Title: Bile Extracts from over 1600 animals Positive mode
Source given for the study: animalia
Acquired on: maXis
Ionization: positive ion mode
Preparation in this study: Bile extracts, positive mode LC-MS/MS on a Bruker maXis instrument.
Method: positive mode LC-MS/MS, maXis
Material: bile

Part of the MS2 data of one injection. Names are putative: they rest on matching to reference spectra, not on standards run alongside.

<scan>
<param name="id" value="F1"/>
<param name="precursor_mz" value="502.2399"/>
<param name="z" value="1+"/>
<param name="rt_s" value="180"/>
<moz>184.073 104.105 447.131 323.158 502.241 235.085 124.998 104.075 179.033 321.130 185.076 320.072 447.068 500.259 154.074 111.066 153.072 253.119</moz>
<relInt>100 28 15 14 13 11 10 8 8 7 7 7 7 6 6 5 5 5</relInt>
<ann>"" "C5H14NO+" "" "" "C20H41NO11P+ (precursor)" "" "C2H6O4P+" "" "C9H7O4+" "" "" "C8H19NO10P+ (C12H22O lost)" "" "" "" "" "" "C10H22O5P+"</ann>
</scan>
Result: Composition C20H41NO11P+; not identified further. This ion alone may not settle the call.

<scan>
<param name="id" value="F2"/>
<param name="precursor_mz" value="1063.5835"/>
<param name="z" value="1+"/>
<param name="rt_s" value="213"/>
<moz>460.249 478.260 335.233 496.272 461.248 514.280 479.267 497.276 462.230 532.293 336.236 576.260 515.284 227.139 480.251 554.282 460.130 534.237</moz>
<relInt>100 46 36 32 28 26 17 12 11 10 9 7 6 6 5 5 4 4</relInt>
<ann>"" "" "" "" "" "" "" "" "" "" "" "" "" "C11H19N2O3+" "" "" "" ""</ann>
</scan>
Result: Composition C52H91N2O16S2+; not identified further.

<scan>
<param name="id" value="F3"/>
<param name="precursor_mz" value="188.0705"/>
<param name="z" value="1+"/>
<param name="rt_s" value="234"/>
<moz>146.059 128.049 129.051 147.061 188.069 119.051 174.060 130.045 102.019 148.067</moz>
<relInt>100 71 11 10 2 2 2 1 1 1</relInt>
<ann>"C9H8NO+ (C2H2O lost)" "C9H6N+ (C2H4O2 lost)" "" "" "C11H10NO2+ (precursor)" "" "" "" "" ""</ann>
</scan>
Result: Composition C11H10NO2+; not identified further.

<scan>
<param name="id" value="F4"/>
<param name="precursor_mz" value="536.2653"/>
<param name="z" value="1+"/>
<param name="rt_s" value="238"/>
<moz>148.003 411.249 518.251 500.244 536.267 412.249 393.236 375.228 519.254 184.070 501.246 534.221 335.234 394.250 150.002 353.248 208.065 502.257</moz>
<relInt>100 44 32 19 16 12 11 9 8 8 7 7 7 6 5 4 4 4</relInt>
<ann>"" "" "C26H41NNaO6S+ (H2O lost)" "" "C26H43NNaO7S+ (precursor)" "" "" "" "" "" "" "" "" "" "" "" "C7H14NO4S+" ""</ann>
</scan>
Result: Composition C26H43NNaO7S+; not identified further.

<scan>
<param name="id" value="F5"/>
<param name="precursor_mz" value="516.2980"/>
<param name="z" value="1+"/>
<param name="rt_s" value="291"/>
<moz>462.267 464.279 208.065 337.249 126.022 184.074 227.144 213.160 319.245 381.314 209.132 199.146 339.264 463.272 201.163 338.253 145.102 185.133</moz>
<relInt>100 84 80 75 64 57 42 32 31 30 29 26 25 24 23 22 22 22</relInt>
<ann>"C26H40NO4S+ (3 H2O lost)" "" "C7H14NO4S+" "C24H33O+ (C2H13NO6S lost)" "C2H8NO3S+" "" "" "" "" "" "C16H17+" "C15H19+" "" "" "C15H21+" "" "C11H13+" ""</ann>
</scan>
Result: Tentative: Taurocholic acid (C26H45NO7S, [M+H]+), CC(CCC(O)=NCCS(=O)(=O)O)C1CCC2C3C(O)CC4CC(O)CCC4(C)C3CC(O)C12C, or a close isomer. Ambiguous: CC(CCC(=O)NCCS(=O)(=O)O)C1C(O)CC2C3C(O)CC4CC(O)CCC4(C)C3CCC21C fits too.

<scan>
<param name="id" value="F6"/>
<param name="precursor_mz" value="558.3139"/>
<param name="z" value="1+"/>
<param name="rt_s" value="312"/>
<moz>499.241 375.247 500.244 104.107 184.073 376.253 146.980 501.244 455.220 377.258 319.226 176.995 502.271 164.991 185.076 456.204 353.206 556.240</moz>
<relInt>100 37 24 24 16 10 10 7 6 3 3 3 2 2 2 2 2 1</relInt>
<ann>"C23H41NaO8P+ (C3H9N lost)" "" "" "C5H14NO+" "" "" "C2H5NaO4P+" "" "" "" "" "" "" "" "" "" "" ""</ann>
</scan>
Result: [M+Na]+ of PC 18:1, C26H50NO8P.

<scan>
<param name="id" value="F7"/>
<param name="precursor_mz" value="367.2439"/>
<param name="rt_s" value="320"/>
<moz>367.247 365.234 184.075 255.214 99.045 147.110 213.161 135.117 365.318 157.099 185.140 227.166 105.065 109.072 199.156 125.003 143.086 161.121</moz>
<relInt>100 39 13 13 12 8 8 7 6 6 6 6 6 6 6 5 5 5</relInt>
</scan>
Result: Unassigned.

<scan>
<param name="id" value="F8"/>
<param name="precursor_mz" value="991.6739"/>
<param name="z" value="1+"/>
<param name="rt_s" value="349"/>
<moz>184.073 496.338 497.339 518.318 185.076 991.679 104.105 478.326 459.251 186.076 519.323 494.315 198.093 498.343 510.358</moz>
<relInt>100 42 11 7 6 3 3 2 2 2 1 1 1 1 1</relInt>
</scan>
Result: Composition C48H101N2O14P2+; not identified further.

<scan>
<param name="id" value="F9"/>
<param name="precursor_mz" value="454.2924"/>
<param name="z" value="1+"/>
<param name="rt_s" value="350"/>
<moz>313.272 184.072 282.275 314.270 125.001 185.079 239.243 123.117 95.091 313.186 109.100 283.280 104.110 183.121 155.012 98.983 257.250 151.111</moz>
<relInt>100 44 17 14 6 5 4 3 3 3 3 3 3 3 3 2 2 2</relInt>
<ann>"C19H37O3+ (C2H8NO4P lost)" "" "" "C18H36NO3+ (C3H9O4P lost)" "C2H6O4P+" "C9H13O4+" "" "" "" "" "" "" "" "" "" "" "" ""</ann>
</scan>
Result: Composition C21H45NO7P+; not identified further.

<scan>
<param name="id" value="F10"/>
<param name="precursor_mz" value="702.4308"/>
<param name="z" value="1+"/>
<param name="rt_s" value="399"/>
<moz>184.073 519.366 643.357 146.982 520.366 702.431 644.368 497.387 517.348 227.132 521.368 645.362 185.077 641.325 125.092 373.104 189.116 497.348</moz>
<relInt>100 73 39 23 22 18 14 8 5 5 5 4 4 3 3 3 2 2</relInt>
<ann>"" "" "C31H57NaO10P+ (C3H9N lost)" "C2H5NaO4P+" "" "C34H66NNaO10P+ (precursor)" "" "" "" "" "" "" "" "" "" "" "" ""</ann>
</scan>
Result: Composition C34H66NNaO10P+; not identified further. Class: Glycerophospholipids.

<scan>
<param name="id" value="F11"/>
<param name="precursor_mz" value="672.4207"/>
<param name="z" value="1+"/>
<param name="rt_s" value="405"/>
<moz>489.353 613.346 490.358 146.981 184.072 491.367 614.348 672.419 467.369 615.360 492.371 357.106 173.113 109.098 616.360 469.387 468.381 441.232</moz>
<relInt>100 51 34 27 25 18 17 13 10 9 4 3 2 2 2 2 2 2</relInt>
<ann>"" "C30H55NaO9P+ (C3H9N lost)" "" "C2H5NaO4P+" "" "" "" "C33H64NNaO9P+ (precursor)" "" "C30H57NaO9P+ (C3H7N lost)" "" "" "" "" "" "" "" ""</ann>
</scan>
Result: [M+Na]+ of PC 25:1;O, C33H64NO9P.

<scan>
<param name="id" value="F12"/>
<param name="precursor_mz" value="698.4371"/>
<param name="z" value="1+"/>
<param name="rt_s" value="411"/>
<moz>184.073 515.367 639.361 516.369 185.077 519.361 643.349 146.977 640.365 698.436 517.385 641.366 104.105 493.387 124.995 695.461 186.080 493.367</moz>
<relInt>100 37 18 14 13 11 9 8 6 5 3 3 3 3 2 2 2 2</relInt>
<ann>"" "" "C32H57NaO9P+ (C3H9N lost)" "" "" "" "" "" "" "C35H66NNaO9P+ (precursor)" "" "" "" "" "" "" "" ""</ann>
</scan>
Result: Composition C35H66NNaO9P+; not identified further.
